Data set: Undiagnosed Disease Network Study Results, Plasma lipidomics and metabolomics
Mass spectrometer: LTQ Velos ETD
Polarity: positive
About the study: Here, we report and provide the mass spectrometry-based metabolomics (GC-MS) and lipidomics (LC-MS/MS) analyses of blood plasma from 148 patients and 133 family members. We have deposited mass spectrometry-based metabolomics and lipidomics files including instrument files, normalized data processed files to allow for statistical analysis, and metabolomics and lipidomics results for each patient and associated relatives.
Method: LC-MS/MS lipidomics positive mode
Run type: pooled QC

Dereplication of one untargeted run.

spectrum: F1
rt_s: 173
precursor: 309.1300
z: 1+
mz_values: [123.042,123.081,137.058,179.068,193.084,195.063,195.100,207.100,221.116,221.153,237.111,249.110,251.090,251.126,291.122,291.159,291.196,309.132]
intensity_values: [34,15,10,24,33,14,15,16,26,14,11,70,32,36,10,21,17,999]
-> Likely formula C14H22O6 ([M+Na]+, ion C14H22NaO6+). Confidence 0.97.
Peaks: 123.042 C5H8NaO2+ (C9H14O4 lost) | 123.081 C8H11O+ (C6H11NaO5 lost) | 137.058 C6H10NaO2+ (C8H12O4 lost) | 179.068 C8H12NaO3+ (C6H10O3 lost) | 193.084 C9H14NaO3+ (C5H8O3 lost) | 195.063 C8H12NaO4+ (C6H10O2 lost) | 195.100 C9H16NaO3+ (C5H6O3 lost) | 207.100 C10H16NaO3+ (C4H6O3 lost) | 221.116 C11H18NaO3+ (C3H4O3 lost) | 237.111 C11H18NaO4+ (C3H4O2 lost) | 249.110 C12H18NaO4+ (C2H4O2 lost) | 251.090 C11H16NaO5+ (C3H6O lost) | 251.126 C12H20NaO4+ (C2H2O2 lost) | 291.122 C14H20NaO5+ (H2O lost) | 309.132 C14H22NaO6+ precursor

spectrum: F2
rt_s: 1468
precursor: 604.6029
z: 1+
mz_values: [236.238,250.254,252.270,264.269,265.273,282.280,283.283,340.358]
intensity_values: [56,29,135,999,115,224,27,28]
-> Composition C40H78NO2+; not identified further. Class: Sphingolipids. Confidence 1.00.
Peaks: 236.238 C16H30N+ | 252.270 C17H34N+ | 264.269 C18H34N+ | 282.280 C18H36NO+

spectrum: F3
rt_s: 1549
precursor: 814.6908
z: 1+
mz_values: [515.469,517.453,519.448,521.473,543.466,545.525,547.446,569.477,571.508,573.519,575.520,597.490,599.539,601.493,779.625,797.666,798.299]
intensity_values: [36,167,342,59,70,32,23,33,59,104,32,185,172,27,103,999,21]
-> Composition C51H92NO6+; not identified further. Confidence 0.92.
Peaks: 521.473 C37H61O+ | 571.508 C38H67O3+ | 597.490 C39H65O4+ | 599.539 C40H71O3+ | 797.666 C51H89O6+ (NH3 lost)

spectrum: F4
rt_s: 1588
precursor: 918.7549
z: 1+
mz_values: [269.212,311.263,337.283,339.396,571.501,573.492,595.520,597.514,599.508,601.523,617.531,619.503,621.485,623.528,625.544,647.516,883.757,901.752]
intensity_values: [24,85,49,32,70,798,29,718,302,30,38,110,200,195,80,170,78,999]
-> Composition C59H100NO6+; not identified further. Class: Glycerolipids. Confidence 0.90.
Peaks: 573.492 C40H63NO+• | 597.514 C39H67NO3+• | 599.508 C42H65NO+• | 621.485 C41H65O4+ | 623.528 C41H69NO3+• | 901.752 C59H99NO5+•

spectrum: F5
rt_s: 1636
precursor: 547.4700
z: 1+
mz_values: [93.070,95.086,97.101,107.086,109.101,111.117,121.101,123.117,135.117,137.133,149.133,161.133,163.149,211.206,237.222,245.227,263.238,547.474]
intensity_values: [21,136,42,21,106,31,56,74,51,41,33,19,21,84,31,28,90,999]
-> Likely formula C35H64O5 ([M+H-H2O]+, ion C35H63O4+). Class: Glycerolipids. Confidence 0.90.
Peaks: 93.070 C7H9+ | 95.086 C7H11+ | 97.101 C7H13+ | 107.086 C8H11+ | 109.101 C8H13+ | 111.117 C8H15+ | 121.101 C9H13+ | 123.117 C9H15+ | 135.117 C10H15+ | 137.133 C10H17+ | 149.133 C11H17+ | 161.133 C12H17+ | 163.149 C12H19+ | 211.206 C14H27O+ | 237.222 C16H29O+ | 245.227 C18H29+ | 263.238 C18H31O+ | 547.474 C35H63O4+ precursor
